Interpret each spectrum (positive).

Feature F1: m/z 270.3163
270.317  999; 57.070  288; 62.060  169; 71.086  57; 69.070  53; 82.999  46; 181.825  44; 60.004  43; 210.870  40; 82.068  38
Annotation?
Composition C18H40N+; not identified further. Likely class: Organonitrogen compounds. Estimated probability 1.00. tR 9.8 min.
Peak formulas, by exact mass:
m/z 57.070 C4H9+
m/z 69.070 C5H9+
m/z 71.086 C5H11+
m/z 270.317 precursor

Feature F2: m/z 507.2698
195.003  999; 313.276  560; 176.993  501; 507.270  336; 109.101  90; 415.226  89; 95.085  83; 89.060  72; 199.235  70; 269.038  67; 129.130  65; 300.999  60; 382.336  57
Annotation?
Lipid LPG 16:0 (C22H45O9P, [M+Na]+); chains and positions are not fixed. Estimated probability 0.91. tR 9.8 min.
Peak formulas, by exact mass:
m/z 89.060 C4H9O2+
m/z 95.085 C7H11+
m/z 109.101 C8H13+
m/z 176.993 C3H7NaO5P+
m/z 195.003 C3H9NaO6P+
m/z 507.270 precursor

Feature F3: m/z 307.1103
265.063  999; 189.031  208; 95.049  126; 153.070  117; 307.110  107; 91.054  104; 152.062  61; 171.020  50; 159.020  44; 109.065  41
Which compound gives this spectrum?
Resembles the [M+H]+ spectrum of Isopropyl diphenyl phosphate (CC(C)OP(=O)(Oc1ccccc1)Oc1ccccc1, m/z 293.0937); the precursor differs by +CH2. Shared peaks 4, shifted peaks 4. So [M+H]+ of C16H19O4P. The scaffold is a hypothesis. tR 9.8 min.
Peak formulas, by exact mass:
m/z 91.054 C7H7+
m/z 95.049 C6H7O+
m/z 109.065 C7H9O+
m/z 153.070 C12H9+
m/z 171.020 C7H8O3P+
m/z 189.031 C7H10O4P+
m/z 265.063 C13H14O4P+ (loss of C3H6)
m/z 307.110 precursor

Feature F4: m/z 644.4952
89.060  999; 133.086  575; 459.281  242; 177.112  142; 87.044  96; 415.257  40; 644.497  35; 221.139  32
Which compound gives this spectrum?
Likely formula C32H66O11 ([M+NH4]+, ion C32H70NO11+). Likely class: Organooxygen compounds. Estimated probability 0.90. tR 9.9 min.
Peak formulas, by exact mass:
m/z 87.044 C4H7O2+
m/z 89.060 C4H9O2+
m/z 133.086 C6H13O3+
m/z 177.112 C8H17O4+
m/z 644.497 precursor
Candidates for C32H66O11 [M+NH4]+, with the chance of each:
CCCCCCCCCCCCOCCOCCOCCOCCOCCOCCOCCOCCOCCOCCO: 0.37
CC(C)CC(C)CC(CC(C)C)OCCOCCOCCOCCOCCOCCOCCOCCOCCOCCO: 0.06
CCCCCCCCCCC(C)OCCOCCOCCOCCOCCOCCOCCOCCOCCOCCO (in silico): 0.04
not listed: 0.53

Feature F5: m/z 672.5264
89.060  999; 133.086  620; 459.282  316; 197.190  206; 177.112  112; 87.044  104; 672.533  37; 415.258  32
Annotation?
Likely formula C34H70O11 ([M+NH4]+, ion C34H74NO11+). Likely class: Organooxygen compounds. Estimated probability 0.92. tR 9.9 min.
Peak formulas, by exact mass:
m/z 87.044 C4H7O2+
m/z 89.060 C4H9O2+
m/z 133.086 C6H13O3+
m/z 177.112 C8H17O4+
m/z 197.190 C13H25O+
m/z 672.533 precursor
Candidates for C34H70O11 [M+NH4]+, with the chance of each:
CCCCCCCCCCCCCCOCCOCCOCCOCCOCCOCCOCCOCCOCCOCCO: 0.28
CCCCCCCCCCCCC(C)OCCOCCOCCOCCOCCOCCOCCOCCOCCOCCO (in silico): 0.05
not listed: 0.67

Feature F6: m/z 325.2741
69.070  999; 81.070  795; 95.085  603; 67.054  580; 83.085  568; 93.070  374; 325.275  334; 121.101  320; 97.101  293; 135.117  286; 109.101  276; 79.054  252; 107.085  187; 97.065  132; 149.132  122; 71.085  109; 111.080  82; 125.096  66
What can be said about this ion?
Composition C20H37O3+; not identified further. Likely class: Glycerolipids. Estimated probability 1.00. tR 10.0 min.
Peak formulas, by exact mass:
m/z 67.054 C5H7+
m/z 69.070 C5H9+
m/z 71.085 C5H11+
m/z 79.054 C6H7+
m/z 81.070 C6H9+
m/z 83.085 C6H11+
m/z 93.070 C7H9+
m/z 95.085 C7H11+
m/z 97.065 C6H9O+
m/z 97.101 C7H13+
m/z 107.085 C8H11+
m/z 109.101 C8H13+
m/z 111.080 C7H11O+
m/z 121.101 C9H13+
m/z 125.096 C8H13O+
m/z 135.117 C10H15+
m/z 149.132 C11H17+
m/z 325.275 precursor

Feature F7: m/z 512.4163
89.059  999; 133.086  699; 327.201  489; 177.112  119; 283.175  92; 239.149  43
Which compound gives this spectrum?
Likely formula C26H54O8 ([M+NH4]+, ion C26H58NO8+). Likely class: Organooxygen compounds. Estimated probability 0.96. tR 10.0 min.
Peak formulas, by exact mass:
m/z 89.059 C4H9O2+
m/z 133.086 C6H13O3+
m/z 177.112 C8H17O4+
m/z 239.149 C10H23O6+
m/z 283.175 C12H27O7+
m/z 327.201 C14H31O8+
Candidates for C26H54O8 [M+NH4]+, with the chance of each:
Dodecylheptaglycol, CCCCCCCCCCCCOCCOCCOCCOCCOCCOCCOCCO: 0.30
CCCCCCCCCCC(C)OCCOCCOCCOCCOCCOCCOCCO (in silico): 0.05
not listed: 0.65

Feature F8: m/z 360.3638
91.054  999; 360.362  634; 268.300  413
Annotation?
[M]+ of C25H46N: Cetalkonium, CCCCCCCCCCCCCCCC[N+](C)(C)Cc1ccccc1, or an isomer much like it. Likely class: Benzene and substituted derivatives. Estimated probability 0.97. tR 10.1 min.
Peak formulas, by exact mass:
m/z 91.054 C7H7+
m/z 268.300 C18H38N+ (loss of C7H8)
m/z 360.362 precursor
Candidates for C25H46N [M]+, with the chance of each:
Cetalkonium, CCCCCCCCCCCCCCCC[N+](C)(C)Cc1ccccc1: 0.97
not listed: 0.03

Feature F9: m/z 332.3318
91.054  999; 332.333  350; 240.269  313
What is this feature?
[M]+ of C23H42N: Benzyl-dimethyl-tetradecylammonium, CCCCCCCCCCCCCC[N+](C)(C)Cc1ccccc1, or an isomer much like it. Likely class: Benzene and substituted derivatives. Estimated probability 0.95. tR 10.1 min.
Peak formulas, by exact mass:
m/z 91.054 C7H7+
m/z 240.269 C16H34N+ (loss of C7H8)
m/z 332.333 precursor
Candidates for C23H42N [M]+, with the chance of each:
Benzyl-dimethyl-tetradecylammonium, CCCCCCCCCCCCCC[N+](C)(C)Cc1ccccc1: 0.48
not listed: 0.52

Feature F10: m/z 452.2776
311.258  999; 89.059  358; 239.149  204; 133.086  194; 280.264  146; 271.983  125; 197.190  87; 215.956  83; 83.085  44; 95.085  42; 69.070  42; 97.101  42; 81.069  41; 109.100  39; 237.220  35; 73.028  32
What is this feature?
Fragments are those of a lysophosphatidylethanolamine. Mass fits LPE 16:1, C21H42NO7P, as [M+H]+. The chain is known only by its carbons and double bonds. tR 10.1 min.
Peak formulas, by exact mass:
m/z 69.070 C5H9+
m/z 81.069 C6H9+
m/z 83.085 C6H11+
m/z 89.059 C4H9O2+
m/z 95.085 C7H11+
m/z 97.101 C7H13+
m/z 133.086 C6H13O3+
m/z 197.190 C13H25O+
m/z 280.264 C18H34NO+
m/z 311.258 C19H35O3+

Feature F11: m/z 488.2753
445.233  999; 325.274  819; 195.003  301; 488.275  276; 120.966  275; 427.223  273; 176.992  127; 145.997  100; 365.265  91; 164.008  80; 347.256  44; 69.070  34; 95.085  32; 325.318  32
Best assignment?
Likely formula C22H44NO7P ([M+Na]+, ion C22H44NNaO7P+). Likely class: Glycerophospholipids. Estimated probability 0.98. tR 10.1 min.
Peak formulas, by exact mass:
m/z 145.997 C2H6NNaO3P+
m/z 164.008 C2H8NNaO4P+
m/z 176.992 C3H7NaO5P+
m/z 195.003 C3H9NaO6P+
m/z 325.274 C20H37O3+
m/z 347.256 C20H36NaO3+
m/z 365.265 C20H38NaO4+
m/z 427.223 C20H37NaO6P+ (loss of C2H7NO)
m/z 445.233 C20H39NaO7P+ (loss of C2H5N)
m/z 488.275 precursor

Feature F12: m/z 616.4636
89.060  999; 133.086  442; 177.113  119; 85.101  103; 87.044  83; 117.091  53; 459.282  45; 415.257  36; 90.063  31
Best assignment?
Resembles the [M+NH4]+ spectrum of Polidocanol (CCCCCCCCCCCCOCCOCCOCCOCCOCCOCCOCCOCCOCCO, m/z 600.4681); the precursor differs by +O. 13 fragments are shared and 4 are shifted. So [M+NH4]+ of C30H62O11. Treat the relationship as a lead only. tR 10.2 min.
Peak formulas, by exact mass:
m/z 85.101 C6H13+
m/z 87.044 C4H7O2+
m/z 89.060 C4H9O2+
m/z 117.091 C6H13O2+
m/z 133.086 C6H13O3+
m/z 177.113 C8H17O4+

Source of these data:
Source: Escherichia coli
Instrument: Orbitrap ID-X
Run details: medium: M9; method: Orbitrap ID-X LC-MS/MS; extract: methanol pellet extraction
Project: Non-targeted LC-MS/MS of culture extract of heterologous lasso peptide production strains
Keywords: Lasso Peptides, Heterologous Production, Natural Products
MassIVE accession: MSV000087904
